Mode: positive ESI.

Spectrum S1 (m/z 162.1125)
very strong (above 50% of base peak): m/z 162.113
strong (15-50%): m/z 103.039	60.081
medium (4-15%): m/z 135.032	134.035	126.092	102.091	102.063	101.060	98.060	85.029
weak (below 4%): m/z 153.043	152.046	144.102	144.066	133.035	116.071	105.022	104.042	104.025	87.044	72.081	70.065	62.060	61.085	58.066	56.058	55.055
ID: Ion formula C7H16NO3+; adduct and structure open. Class: Organonitrogen compounds. tR 14 s.
Assigned peaks: 55.055 C4H7+; 58.066 C3H8N+; 60.081 C3H10N+; 62.060 C2H8NO+; 70.065 C4H8N+; 72.081 C4H10N+; 85.029 C4H5O2+; 87.044 C4H7O2+; 98.060 C5H8NO+; 101.060 C5H9O2+; 102.091 C5H12NO+; 103.039 C4H7O3+; 116.071 C5H10NO2+; 126.092 C7H12NO+; 144.102 C7H14NO2+; 162.113 precursor

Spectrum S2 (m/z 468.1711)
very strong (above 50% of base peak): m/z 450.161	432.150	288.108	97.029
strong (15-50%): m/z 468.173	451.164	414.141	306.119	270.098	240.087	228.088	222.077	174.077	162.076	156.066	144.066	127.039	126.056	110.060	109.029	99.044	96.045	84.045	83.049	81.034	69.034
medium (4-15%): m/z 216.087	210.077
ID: Ion formula C18H30NO13+; adduct and structure open. tR 18 s.
Assigned peaks: 69.034 C4H5O+; 81.034 C5H5O+; 83.049 C5H7O+; 84.045 C4H6NO+; 96.045 C5H6NO+; 97.029 C5H5O2+; 99.044 C5H7O2+; 109.029 C6H5O2+; 110.060 C6H8NO+; 126.056 C6H8NO2+; 127.039 C6H7O3+; 144.066 C6H10NO3+; 156.066 C7H10NO3+; 162.076 C6H12NO4+; 174.077 C7H12NO4+; 210.077 C10H12NO4+; 216.087 C9H14NO5+; 222.077 C11H12NO4+; 228.088 C10H14NO5+; 240.087 C11H14NO5+; 270.098 C12H16NO6+; 288.108 C12H18NO7+; 306.119 C12H20NO8+; 414.141 C18H24NO10+; 432.150 C18H26NO11+; 450.161 C18H28NO12+; 468.173 precursor

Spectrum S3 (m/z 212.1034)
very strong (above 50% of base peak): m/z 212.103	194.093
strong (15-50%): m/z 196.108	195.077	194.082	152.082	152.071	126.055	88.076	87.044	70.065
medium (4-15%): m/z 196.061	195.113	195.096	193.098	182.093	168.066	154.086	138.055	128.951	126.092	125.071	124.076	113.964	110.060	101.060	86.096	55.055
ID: Likely formula C9H13N3O3 ([M+H]+, ion C9H14N3O3+). tR 25 s.
Assigned peaks: 55.055 C4H7+; 70.065 C4H8N+; 86.096 C5H12N+; 87.044 C4H7O2+; 88.076 C4H10NO+; 101.060 C5H9O2+; 110.060 C6H8NO+; 124.076 C7H10NO+; 125.071 C6H9N2O+; 126.055 C6H8NO2+; 126.092 C7H12NO+; 138.055 C7H8NO2+; 152.071 C8H10NO2+; 152.082 C7H10N3O+; 154.086 C8H12NO2+; 168.066 C8H10NO3+; 182.093 C8H12N3O2+; 194.093 C9H12N3O2+; 195.077 C9H11N2O3+; 212.103 precursor

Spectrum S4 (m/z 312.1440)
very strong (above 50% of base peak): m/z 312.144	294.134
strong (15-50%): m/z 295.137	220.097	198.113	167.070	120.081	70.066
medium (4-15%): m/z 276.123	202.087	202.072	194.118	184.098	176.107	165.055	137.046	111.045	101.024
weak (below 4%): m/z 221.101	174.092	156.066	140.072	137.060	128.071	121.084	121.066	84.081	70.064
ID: Likely formula C15H21NO6 ([M+H]+, ion C15H22NO6+). tR 25 s.
Assigned peaks: 70.066 C4H8N+; 101.024 C4H5O3+; 111.045 C6H7O2+; 120.081 C8H10N+; 165.055 C9H9O3+; 167.070 C9H11O3+; 176.107 C11H14NO+; 184.098 C9H14NO3+; 194.118 C11H16NO2+; 198.113 C10H16NO3+; 202.072 C8H12NO5+; 202.087 C12H12NO2+; 220.097 C12H14NO3+; 276.123 C15H18NO4+; 294.134 C15H20NO5+; 312.144 precursor

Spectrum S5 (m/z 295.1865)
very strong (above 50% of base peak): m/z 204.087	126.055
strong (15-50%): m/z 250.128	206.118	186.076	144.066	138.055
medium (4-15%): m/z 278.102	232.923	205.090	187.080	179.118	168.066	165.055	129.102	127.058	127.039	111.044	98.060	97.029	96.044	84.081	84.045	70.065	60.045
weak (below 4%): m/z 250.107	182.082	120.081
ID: Likely formula C12H23NO6 ([M+NH4]+, ion C12H27N2O6+). Class: Organooxygen compounds. tR 28 s.
Assigned peaks: 60.045 C2H6NO+; 70.065 C4H8N+; 84.045 C4H6NO+; 84.081 C5H10N+; 96.044 C5H6NO+; 97.029 C5H5O2+; 98.060 C5H8NO+; 111.044 C6H7O2+; 126.055 C6H8NO2+; 127.039 C6H7O3+; 129.102 C6H13N2O+; 138.055 C7H8NO2+; 144.066 C6H10NO3+; 179.118 C10H15N2O+; 206.118 C12H16NO2+; 250.128 C10H20NO6+
Possible structures for C12H23NO6 [M+NH4]+ (probability): CCC(C)OC1OC(CO)C(O)C(O)C1NC(C)=O (0.09); CCCCOC1OC(CO)C(O)C(O)C1NC(C)=O (0.09); tert-Butyl 2-acetamido-2-deoxy-b-glucopyranoside, CC(=O)NC1C(OC(C)(C)C)OC(CO)C(O)C1O (0.09); not listed (0.73)

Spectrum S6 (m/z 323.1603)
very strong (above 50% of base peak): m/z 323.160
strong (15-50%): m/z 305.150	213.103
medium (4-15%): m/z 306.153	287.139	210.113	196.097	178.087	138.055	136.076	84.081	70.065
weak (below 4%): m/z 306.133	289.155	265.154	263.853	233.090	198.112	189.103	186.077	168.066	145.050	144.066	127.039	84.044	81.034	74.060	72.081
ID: Ion formula C16H23N2O5+; adduct and structure open. tR 29 s.
Assigned peaks: 70.065 C4H8N+; 72.081 C4H10N+; 74.060 C3H8NO+; 81.034 C5H5O+; 84.044 C4H6NO+; 84.081 C5H10N+; 127.039 C6H7O3+; 136.076 C8H10NO+; 138.055 C7H8NO2+; 144.066 C6H10NO3+; 145.050 C6H9O4+; 168.066 C8H10NO3+; 178.087 C10H12NO2+; 186.077 C8H12NO4+; 189.103 C11H13N2O+; 196.097 C10H14NO3+; 198.112 C10H16NO3+; 210.113 C11H16NO3+; 213.103 C13H13N2O+; 265.154 C14H21N2O3+; 287.139 C16H19N2O3+; 305.150 C16H21N2O4+; 323.160 precursor

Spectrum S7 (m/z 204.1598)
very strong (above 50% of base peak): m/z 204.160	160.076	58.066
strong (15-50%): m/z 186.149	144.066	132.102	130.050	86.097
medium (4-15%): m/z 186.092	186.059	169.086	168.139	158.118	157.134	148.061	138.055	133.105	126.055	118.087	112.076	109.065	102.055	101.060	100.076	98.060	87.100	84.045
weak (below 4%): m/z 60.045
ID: Ion formula C10H22NO3+; adduct and structure open. tR 30 s.
Assigned peaks: 58.066 C3H8N+; 84.045 C4H6NO+; 86.097 C5H12N+; 98.060 C5H8NO+; 100.076 C5H10NO+; 101.060 C5H9O2+; 102.055 C4H8NO2+; 109.065 C7H9O+; 112.076 C6H10NO+; 118.087 C5H12NO2+; 132.102 C6H14NO2+; 158.118 C8H16NO2+; 168.139 C10H18NO+; 186.149 C10H20NO2+; 204.160 precursor

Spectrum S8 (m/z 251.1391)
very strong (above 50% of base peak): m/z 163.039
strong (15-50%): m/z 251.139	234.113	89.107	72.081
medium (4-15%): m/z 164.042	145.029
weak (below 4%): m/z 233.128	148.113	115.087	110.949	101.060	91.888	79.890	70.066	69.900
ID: Level 3: C13H18N2O3 | [M+H]+ | Caffeoyl putrescin or isomer | NCCCCNC(=O)C=Cc1ccc(O)c(O)c1. Class: Cinnamic acids and derivatives. tR 44 s.
Assigned peaks: 70.066 C4H8N+; 72.081 C4H10N+; 89.107 C4H13N2+; 115.087 C5H11N2O+; 163.039 C9H7O3+; 234.113 C13H16NO3+; 251.139 precursor

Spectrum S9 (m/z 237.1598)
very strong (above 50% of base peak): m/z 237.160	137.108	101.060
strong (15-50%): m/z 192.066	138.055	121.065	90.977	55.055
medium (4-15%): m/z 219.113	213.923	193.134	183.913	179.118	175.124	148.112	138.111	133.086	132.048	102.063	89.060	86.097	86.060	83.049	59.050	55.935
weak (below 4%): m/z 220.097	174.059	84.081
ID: Ion formula C13H21N2O2+; adduct and structure open. tR 46 s.
Assigned peaks: 55.055 C4H7+; 59.050 C3H7O+; 83.049 C5H7O+; 86.060 C4H8NO+; 86.097 C5H12N+; 101.060 C5H9O2+; 121.065 C8H9O+; 137.108 C8H13N2+; 138.055 C7H8NO2+; 148.112 C10H14N+; 175.124 C11H15N2+; 179.118 C10H15N2O+; 193.134 C11H17N2O+; 237.160 precursor

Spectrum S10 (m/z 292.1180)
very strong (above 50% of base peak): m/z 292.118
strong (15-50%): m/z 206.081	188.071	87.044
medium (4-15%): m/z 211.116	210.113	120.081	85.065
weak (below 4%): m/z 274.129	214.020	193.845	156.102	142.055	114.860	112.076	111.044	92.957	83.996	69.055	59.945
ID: Best ion formula, uncertain: C15H18NO5+. tR 49 s.
Assigned peaks: 85.065 C5H9O+; 87.044 C4H7O2+; 111.044 C6H7O2+; 112.076 C6H10NO+; 120.081 C8H10N+; 156.102 C8H14NO2+; 188.071 C11H10NO2+; 206.081 C11H12NO3+; 210.113 C11H16NO3+; 292.118 precursor

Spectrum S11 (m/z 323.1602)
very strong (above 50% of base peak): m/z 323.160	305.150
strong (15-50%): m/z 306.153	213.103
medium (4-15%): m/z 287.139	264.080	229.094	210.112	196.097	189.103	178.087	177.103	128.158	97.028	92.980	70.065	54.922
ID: Best ion formula, uncertain: C16H23N2O5+. tR 50 s.
Assigned peaks: 70.065 C4H8N+; 97.028 C5H5O2+; 177.103 C10H13N2O+; 178.087 C10H12NO2+; 189.103 C11H13N2O+; 196.097 C10H14NO3+; 210.112 C11H16NO3+; 213.103 C13H13N2O+; 287.139 C16H19N2O3+; 305.150 C16H21N2O4+; 323.160 precursor

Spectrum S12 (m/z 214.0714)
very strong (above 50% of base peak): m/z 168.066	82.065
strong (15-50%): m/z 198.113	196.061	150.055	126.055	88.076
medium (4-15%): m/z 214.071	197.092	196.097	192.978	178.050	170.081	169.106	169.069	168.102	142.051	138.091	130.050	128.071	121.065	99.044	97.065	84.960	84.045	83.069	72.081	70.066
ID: Likely formula C9H11NO5 ([M+H]+, ion C9H12NO5+). Class: Carboxylic acids and derivatives. tR 56 s.
Assigned peaks: 70.066 C4H8N+; 82.065 C5H8N+; 84.045 C4H6NO+; 97.065 C6H9O+; 99.044 C5H7O2+; 121.065 C8H9O+; 126.055 C6H8NO2+; 128.071 C6H10NO2+; 130.050 C5H8NO3+; 142.051 C6H8NO3+; 150.055 C8H8NO2+; 168.066 C8H10NO3+; 170.081 C8H12NO3+; 178.050 C9H8NO3+; 196.061 C9H10NO4+; 214.071 precursor

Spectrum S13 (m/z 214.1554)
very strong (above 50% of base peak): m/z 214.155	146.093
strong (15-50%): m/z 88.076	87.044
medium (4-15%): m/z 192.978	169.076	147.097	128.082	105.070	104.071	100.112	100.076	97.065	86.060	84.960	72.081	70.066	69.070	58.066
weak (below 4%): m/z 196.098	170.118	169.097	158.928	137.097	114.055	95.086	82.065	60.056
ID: Likely formula C10H19N3O2 ([M+H]+, ion C10H20N3O2+). tR 126 s.
Assigned peaks: 58.066 C3H8N+; 69.070 C5H9+; 70.066 C4H8N+; 72.081 C4H10N+; 86.060 C4H8NO+; 87.044 C4H7O2+; 88.076 C4H10NO+; 97.065 C6H9O+; 100.076 C5H10NO+; 100.112 C6H14N+; 104.071 C4H10NO2+; 105.070 C8H9+; 128.082 C5H10N3O+; 146.093 C5H12N3O2+; 214.155 precursor
Possible structures for C10H19N3O2 [M+H]+ (probability): N-(3-carboxypropyl)-N-(3-methyl-2-butenyl) guanidine, CC(C)=CCN(CCCC(=O)O)C(=N)N (0.19); CC(C)=CCNC(N)=NCCCC(=O)O (0.09); CC(C)=CCOC(=O)CCCN=C(N)N (in silico) (0.08); not listed (0.64)

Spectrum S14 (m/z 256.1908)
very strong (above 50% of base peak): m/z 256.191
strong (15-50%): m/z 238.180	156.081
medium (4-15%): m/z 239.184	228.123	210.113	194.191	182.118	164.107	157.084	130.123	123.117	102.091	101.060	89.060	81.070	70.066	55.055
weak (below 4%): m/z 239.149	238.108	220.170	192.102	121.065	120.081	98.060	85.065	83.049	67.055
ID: Ion formula C14H26NO3+; adduct and structure open. tR 143 s.
Assigned peaks: 55.055 C4H7+; 67.055 C5H7+; 70.066 C4H8N+; 81.070 C6H9+; 83.049 C5H7O+; 85.065 C5H9O+; 98.060 C5H8NO+; 101.060 C5H9O2+; 102.091 C5H12NO+; 120.081 C8H10N+; 121.065 C8H9O+; 123.117 C9H15+; 130.123 C7H16NO+; 182.118 C10H16NO2+; 194.191 C13H24N+; 220.170 C14H22NO+; 238.180 C14H24NO2+; 256.191 precursor

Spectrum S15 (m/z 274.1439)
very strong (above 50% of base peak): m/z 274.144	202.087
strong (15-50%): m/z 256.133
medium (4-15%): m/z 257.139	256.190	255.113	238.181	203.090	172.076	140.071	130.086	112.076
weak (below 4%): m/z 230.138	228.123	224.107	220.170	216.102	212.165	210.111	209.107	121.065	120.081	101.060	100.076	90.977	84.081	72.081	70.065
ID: Likely formula C16H19NO3 ([M+H]+, ion C16H20NO3+). Class: Quinolines and derivatives. tR 144 s.
Assigned peaks: 70.065 C4H8N+; 84.081 C5H10N+; 112.076 C6H10NO+; 130.086 C6H12NO2+; 140.071 C7H10NO2+; 172.076 C11H10NO+; 202.087 C12H12NO2+; 224.107 C15H14NO+; 256.133 C16H18NO2+; 274.144 precursor
Possible structures (probability): Edulinine, COc1c(CC(O)C(C)(C)O)c(=O)n(C)c2ccccc12 as [M+H-H2O]+ (0.08); Orijanone, COc1c(CC(=O)C(C)C)c(=O)n(C)c2ccccc12 as [M+H]+ (0.07); COc1c2c(nc3c(C)cccc13)OC(C(C)(C)O)C2 as [M+H]+ (in silico) (0.04); COc1c(CC2OC2(C)C)c(=O)n(C)c2ccccc12 as [M+H]+ (0.04); not listed (0.77)

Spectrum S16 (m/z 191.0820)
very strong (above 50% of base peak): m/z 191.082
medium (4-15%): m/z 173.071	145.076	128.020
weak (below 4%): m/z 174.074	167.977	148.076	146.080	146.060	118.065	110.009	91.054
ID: Ion formula C10H11N2O2+; adduct and structure open. Possibly formed in the source. tR 165 s.
Assigned peaks: 91.054 C7H7+; 118.065 C8H8N+; 145.076 C9H9N2+; 146.060 C9H8NO+; 148.076 C9H10NO+; 173.071 C10H9N2O+; 191.082 precursor

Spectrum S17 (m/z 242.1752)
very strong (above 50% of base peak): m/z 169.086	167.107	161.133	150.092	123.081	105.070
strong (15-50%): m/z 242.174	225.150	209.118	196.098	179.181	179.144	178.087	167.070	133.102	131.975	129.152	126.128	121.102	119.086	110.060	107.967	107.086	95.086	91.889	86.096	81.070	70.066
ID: Ion formula C13H24NO3+; adduct and structure open. tR 171 s.
Assigned peaks: 81.070 C6H9+; 95.086 C7H11+; 105.070 C8H9+; 107.086 C8H11+; 119.086 C9H11+; 121.102 C9H13+; 123.081 C8H11O+; 133.102 C10H13+; 161.133 C12H17+; 167.107 C10H15O2+; 169.086 C9H13O3+; 179.144 C12H19O+; 225.150 C13H21O3+; 242.174 precursor

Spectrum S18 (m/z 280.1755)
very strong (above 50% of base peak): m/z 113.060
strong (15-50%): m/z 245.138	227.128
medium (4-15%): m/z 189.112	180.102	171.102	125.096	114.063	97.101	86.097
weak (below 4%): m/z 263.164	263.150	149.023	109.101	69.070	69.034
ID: Ion formula C12H26NO6+; adduct and structure open. tR 176 s.
Assigned peaks: 97.101 C7H13+; 113.060 C6H9O2+; 125.096 C8H13O+; 171.102 C9H15O3+; 180.102 C10H14NO2+; 189.112 C9H17O4+; 227.128 C12H19O4+; 245.138 C12H21O5+

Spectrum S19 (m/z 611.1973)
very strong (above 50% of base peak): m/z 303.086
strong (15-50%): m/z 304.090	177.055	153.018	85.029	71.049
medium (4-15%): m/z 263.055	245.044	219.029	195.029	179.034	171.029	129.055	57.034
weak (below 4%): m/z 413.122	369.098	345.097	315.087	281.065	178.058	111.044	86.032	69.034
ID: C28H34O15, seen as [M+H]+. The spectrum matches Hesperidin, COc1ccc(C2CC(=O)c3c(O)cc(OC4OC(COC5OC(C)C(O)C(O)C5O)C(O)C(O)C4O)cc3O2)cc1O (MSI level 2). Ambiguous: Neohesperidin (COc1ccc(C2CC(=O)c3c(O)cc(OC4OC(CO)C(O)C(O)C4OC4OC(C)C(O)C(O)C4O)cc3O2)cc1O) fits too. Compound class: Phenylpropanoids and polyketides > Flavonoids. tR 182 s.
Assigned peaks: 57.034 C3H5O+; 69.034 C4H5O+; 71.049 C4H7O+; 85.029 C4H5O2+; 111.044 C6H7O2+; 129.055 C6H9O3+; 153.018 C7H5O4+; 171.029 C7H7O5+; 177.055 C10H9O3+; 179.034 C9H7O4+; 195.029 C9H7O5+; 219.029 C11H7O5+; 245.044 C13H9O5+; 263.055 C13H11O6+; 281.065 C13H13O7+; 303.086 C16H15O6+; 315.087 C17H15O6+; 345.097 C18H17O7+; 369.098 C20H17O7+; 413.122 C22H21O8+

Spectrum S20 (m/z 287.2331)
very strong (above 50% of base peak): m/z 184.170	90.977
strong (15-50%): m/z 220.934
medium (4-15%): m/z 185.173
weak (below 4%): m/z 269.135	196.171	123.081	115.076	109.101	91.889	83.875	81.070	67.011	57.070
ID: Not annotated. tR 187 s.

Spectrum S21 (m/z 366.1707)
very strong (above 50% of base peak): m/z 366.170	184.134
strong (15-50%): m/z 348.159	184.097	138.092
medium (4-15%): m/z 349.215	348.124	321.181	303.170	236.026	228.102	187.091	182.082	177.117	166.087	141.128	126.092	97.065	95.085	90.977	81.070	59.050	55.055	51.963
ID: Precursor ion composition C22H24NO4+; no structure assigned. tR 188 s.
Assigned peaks: 55.055 C4H7+; 59.050 C3H7O+; 81.070 C6H9+; 95.085 C7H11+; 97.065 C6H9O+; 126.092 C7H12NO+; 138.092 C8H12NO+; 141.128 C9H17O+; 166.087 C9H12NO2+; 182.082 C9H12NO3+; 184.097 C9H14NO3+; 184.134 C10H18NO2+; 228.102 C14H14NO2+; 348.159 C22H22NO3+; 366.170 precursor

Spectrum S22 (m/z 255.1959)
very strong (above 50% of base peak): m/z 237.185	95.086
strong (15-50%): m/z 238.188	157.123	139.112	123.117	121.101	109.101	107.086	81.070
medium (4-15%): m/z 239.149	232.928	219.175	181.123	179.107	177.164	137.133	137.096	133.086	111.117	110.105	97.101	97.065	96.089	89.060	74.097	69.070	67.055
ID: Ion formula C15H27O3+; adduct and structure open. tR 189 s.
Assigned peaks: 67.055 C5H7+; 69.070 C5H9+; 81.070 C6H9+; 95.086 C7H11+; 97.065 C6H9O+; 97.101 C7H13+; 107.086 C8H11+; 109.101 C8H13+; 111.117 C8H15+; 121.101 C9H13+; 123.117 C9H15+; 137.096 C9H13O+; 137.133 C10H17+; 139.112 C9H15O+; 157.123 C9H17O2+; 177.164 C13H21+; 181.123 C11H17O2+; 219.175 C15H23O+; 237.185 C15H25O2+
